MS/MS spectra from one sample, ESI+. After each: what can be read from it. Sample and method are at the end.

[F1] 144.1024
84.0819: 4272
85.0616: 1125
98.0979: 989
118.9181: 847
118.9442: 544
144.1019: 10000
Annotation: The ion is C7H14NO2+. Estimated probability 0.99. RT 18 s.
Annotated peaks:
84.0819 C5H10N+ (C2H4O2 lost)
144.1019 C7H14NO2+ precursor

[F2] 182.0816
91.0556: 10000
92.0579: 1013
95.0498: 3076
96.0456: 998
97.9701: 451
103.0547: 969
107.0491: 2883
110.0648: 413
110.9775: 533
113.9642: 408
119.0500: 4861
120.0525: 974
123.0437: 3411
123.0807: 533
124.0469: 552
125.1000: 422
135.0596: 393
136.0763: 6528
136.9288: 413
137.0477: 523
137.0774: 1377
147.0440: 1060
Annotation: Level 3: C9H11NO3 | [M+H]+ | Tyrosine or isomer | NC(Cc1ccc(O)cc1)C(=O)O Alternative with the same formula: 3-Hydroxyphenylalanine (NC(Cc1cccc(O)c1)C(=O)O). (Organic acids and derivatives > Carboxylic acids and derivatives). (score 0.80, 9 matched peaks). RT 19 s.
Annotated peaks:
91.0556 C7H7+ (C2H5NO3 lost)
95.0498 C6H7O+ (C3H5NO2 lost)
103.0547 C8H7+ (CH5NO3 lost)
107.0491 C7H7O+ (C2H5NO2 lost)
119.0500 C8H7O+ (CH5NO2 lost)
136.0763 C8H10NO+ (CH2O2 lost)
147.0440 C9H7O2+ (H2O + NH3 lost)

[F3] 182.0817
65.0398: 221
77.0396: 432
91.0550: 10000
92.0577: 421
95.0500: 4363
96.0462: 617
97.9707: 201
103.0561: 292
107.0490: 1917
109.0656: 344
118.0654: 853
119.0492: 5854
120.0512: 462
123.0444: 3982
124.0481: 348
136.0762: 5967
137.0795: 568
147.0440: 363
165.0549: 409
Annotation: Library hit: Tyrosine; C9H11NO3; [M+H]+; NC(Cc1ccc(O)cc1)C(=O)O. (Organic acids and derivatives / Carboxylic acids and derivatives). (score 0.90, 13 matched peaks). RT 21 s.
Annotated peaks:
65.0398 C5H5+
77.0396 C6H5+ phenyl
91.0550 C7H7+ benzyl/tropylium
95.0500 C6H7O+ (piece *c1ccc(O)cc1)
107.0490 C7H7O+ hydroxybenzyl
109.0656 C7H9O+ (piece *Cc1ccc(O)cc1)
118.0654 C8H8N+ (CH2O2 + H2O lost)
119.0492 C8H7O+ (CH5NO2 lost)
136.0762 C8H10NO+ tyrosine immonium
147.0440 C9H7O2+ (H2O + NH3 lost)
165.0549 C9H9O3+ (NH3 lost)

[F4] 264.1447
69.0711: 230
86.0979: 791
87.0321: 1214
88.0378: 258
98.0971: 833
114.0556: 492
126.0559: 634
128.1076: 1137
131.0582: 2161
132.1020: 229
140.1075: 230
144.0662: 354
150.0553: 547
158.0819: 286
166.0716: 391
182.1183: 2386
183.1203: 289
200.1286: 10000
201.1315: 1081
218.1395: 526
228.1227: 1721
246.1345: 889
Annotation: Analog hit: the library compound | CC(C)(C)C(N)C(=O)OCC(=O)C(O)C(O)C(O)CO | [M+H]+ | delta -30.0106 | -CH2O. Likely C11H21NO6, observed as [M+H]+. The link is tentative. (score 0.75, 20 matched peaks). RT 24 s.
Annotated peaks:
69.0711 C5H9+
98.0971 C6H12N+
126.0559 C6H8NO2+
128.1076 C7H14NO+
132.1020 C6H14NO2+
140.1075 C8H14NO+
182.1183 C10H16NO2+ (CH6O4 lost)
200.1286 C10H18NO3+ (CH2O2 + H2O lost)
218.1395 C10H20NO4+ (CH2O2 lost)
228.1227 C11H18NO4+ (2 H2O lost)
246.1345 C11H20NO5+ (H2O lost)

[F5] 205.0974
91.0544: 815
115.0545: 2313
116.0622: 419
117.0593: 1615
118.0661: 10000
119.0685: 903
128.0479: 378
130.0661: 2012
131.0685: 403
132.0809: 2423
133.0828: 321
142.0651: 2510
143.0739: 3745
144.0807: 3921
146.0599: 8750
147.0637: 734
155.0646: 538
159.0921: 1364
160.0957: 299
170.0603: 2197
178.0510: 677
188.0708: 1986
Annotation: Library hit: Tryptophan; C11H12N2O2; [M+H]+; c1[nH]c2ccccc2c1CC(N)C(=O)O. A positional isomer or stereoisomer could give the same spectrum. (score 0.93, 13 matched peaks). RT 62 s.
Annotated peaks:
91.0544 C7H7+
115.0545 C9H7+ (C2H6N2O2 lost)
118.0661 C8H8N+ (piece *c1c[nH]c2ccccc12)
130.0661 C9H8N+ indolylmethyl (quinolinium)
132.0809 C9H10N+ (piece *Cc1c[nH]c2ccccc12)
142.0651 C10H8N+ (CH5NO2 lost)
143.0739 C10H9N+•
144.0807 C10H10N+ (CH3NO2 lost)
146.0599 C9H8NO+ (C2H5NO lost)
159.0921 C10H11N2+ tryptophan immonium
170.0603 C11H8NO+ (H2O + NH3 lost)
188.0708 C11H10NO2+ (NH3 lost)

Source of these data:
Sample origin: Rhinoceros unicornis
Instrument: maXis
Study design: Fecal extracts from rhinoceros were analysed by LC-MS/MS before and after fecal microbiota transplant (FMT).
Sample metadata: material: feces; extract: methanol; method: maXis C18 UHPLC positive
Study: SD Zoo - Rhino FMT - Maxis
Tags: Rhino, fecal
Accession: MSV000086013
